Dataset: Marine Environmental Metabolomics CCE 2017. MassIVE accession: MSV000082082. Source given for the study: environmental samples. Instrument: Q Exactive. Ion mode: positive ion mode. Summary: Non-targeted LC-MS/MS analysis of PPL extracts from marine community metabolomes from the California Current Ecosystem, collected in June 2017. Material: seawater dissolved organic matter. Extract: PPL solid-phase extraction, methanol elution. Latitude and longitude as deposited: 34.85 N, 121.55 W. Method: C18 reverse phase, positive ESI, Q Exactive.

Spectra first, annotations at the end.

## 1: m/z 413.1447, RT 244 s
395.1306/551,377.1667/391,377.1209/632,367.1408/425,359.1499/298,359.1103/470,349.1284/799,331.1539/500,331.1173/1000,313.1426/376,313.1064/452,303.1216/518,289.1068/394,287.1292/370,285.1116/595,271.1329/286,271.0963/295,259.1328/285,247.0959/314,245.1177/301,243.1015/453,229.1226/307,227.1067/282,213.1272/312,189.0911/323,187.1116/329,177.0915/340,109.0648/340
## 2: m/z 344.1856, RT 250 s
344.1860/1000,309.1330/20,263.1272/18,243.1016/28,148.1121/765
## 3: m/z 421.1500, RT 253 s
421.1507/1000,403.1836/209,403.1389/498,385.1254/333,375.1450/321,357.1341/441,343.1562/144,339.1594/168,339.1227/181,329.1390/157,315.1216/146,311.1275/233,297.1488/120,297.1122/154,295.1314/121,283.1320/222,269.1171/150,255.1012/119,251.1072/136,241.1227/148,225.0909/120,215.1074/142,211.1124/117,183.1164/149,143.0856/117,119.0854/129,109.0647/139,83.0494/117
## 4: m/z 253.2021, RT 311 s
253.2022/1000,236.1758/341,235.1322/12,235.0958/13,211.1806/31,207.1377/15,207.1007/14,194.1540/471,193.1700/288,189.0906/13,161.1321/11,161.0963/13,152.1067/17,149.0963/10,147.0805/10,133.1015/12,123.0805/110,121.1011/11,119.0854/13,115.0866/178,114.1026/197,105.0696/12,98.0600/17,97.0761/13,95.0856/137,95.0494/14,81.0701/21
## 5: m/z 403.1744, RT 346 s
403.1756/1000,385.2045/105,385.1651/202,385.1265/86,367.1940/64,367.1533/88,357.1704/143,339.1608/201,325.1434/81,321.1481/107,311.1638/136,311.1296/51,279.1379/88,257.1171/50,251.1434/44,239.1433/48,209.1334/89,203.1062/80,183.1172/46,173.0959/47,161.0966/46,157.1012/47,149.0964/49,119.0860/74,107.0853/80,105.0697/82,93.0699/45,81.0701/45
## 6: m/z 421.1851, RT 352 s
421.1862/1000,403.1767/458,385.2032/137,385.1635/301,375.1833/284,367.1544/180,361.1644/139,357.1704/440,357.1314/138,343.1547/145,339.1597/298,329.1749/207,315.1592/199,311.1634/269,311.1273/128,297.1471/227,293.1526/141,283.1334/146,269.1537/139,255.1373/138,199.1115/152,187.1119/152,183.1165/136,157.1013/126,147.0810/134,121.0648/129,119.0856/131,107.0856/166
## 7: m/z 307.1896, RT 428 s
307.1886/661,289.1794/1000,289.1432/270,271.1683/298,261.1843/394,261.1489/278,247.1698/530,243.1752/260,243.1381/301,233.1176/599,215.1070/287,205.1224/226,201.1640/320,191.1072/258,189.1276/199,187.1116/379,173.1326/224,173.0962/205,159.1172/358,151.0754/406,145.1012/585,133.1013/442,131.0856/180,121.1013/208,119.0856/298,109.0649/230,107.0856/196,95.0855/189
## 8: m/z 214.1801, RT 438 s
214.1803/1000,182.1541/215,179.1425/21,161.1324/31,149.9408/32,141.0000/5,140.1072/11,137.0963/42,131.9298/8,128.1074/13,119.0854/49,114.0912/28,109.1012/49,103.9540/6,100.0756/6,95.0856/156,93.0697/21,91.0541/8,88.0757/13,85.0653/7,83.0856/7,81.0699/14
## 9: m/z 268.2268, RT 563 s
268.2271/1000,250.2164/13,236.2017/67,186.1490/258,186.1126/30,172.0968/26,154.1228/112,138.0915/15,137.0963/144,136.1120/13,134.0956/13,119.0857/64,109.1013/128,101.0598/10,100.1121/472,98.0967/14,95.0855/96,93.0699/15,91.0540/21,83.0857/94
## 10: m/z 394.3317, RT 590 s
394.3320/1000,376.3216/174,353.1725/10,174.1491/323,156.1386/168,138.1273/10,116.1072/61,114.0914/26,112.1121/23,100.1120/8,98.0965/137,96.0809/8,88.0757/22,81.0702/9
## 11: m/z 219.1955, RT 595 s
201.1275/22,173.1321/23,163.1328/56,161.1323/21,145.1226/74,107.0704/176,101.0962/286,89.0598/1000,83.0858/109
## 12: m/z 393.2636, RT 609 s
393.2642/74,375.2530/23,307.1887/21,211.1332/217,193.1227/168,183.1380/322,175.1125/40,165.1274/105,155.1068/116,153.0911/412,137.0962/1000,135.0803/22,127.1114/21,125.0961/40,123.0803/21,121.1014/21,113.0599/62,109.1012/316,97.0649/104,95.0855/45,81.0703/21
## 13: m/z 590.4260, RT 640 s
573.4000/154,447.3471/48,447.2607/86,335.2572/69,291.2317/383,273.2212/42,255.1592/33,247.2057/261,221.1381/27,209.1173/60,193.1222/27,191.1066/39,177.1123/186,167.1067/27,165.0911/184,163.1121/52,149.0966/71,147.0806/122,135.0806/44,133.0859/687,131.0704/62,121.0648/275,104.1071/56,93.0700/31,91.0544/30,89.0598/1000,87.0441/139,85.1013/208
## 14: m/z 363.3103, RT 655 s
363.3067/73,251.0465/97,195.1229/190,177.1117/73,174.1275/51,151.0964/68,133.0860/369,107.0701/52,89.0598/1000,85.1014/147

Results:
1 (413.1447): C19H25O10+; most likely C19H24O10 as [M+H]+. No structure assigned.
2 (344.1856): Best ion formula, uncertain: C20H26NO4+.
3 (421.1500): Fragment formulas: 403.1389 C21H23O8+, 375.1450 C20H23O7+, 357.1341 C20H21O6+, 339.1227 C20H19O5+, 329.1390 C19H21O5+, 311.1275 C19H19O4+. Composition C21H25O9+; not identified further. Estimated probability 0.92.
4 (253.2021): Fragments: 236.1758 C13H22N3O+, 194.1540 C12H20NO+, 193.1700 C12H21N2+. Level 3: related to the [M+H]+ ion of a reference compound, C=CC(=O)NCCCCN=C(N)N, with +C5H8 (+68.0626 Da). That gives C13H24N4O ([M+H]+). Treat the relationship as a lead only.
5 (403.1744): Composition C22H27O7+; not identified further. This ion alone may not settle the call. Estimated probability 0.93.
6 (421.1851): C22H29O8+; most likely C22H28O8 as [M+H]+. No structure assigned.
7 (307.1896): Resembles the [M+H]+ spectrum of parthenolide (C=C1C(=O)OC2C1CCC(C)=CCCC1(C)OC21, m/z 249.1485); the precursor differs by +C3H6O. So [M+H]+ of C18H26O4. The formula is firmer than the structure.
8 (214.1801): Composition C12H24NO2+; not identified further.
9 (268.2268): Fragment formulas: 186.1490 C10H20NO2+, 137.0963 C9H13O+, 109.1013 C8H13+, 100.1121 C6H14N+. Composition C16H30NO2+; not identified further. Estimated probability 1.00.
10 (394.3317): Peaks explained: 376.3216 C24H42NO2+, 174.1491 C9H20NO2+, 156.1386 C9H18NO+. C24H44NO3+; most likely C24H43NO3 as [M+H]+. No structure assigned. Estimated probability 0.90.
11 (219.1955): Composition C12H27O3+; not identified further. Likely class: Organooxygen compounds.
12 (393.2636): Composition C23H37O5+; not identified further.
13 (590.4260): Peaks explained: 291.2317 C19H31O2+, 121.0648 C8H9O+. Composition C31H60NO9+; not identified further. Estimated probability 1.00.
14 (363.3103): Composition C20H43O5+; not identified further. Likely class: Organooxygen compounds.
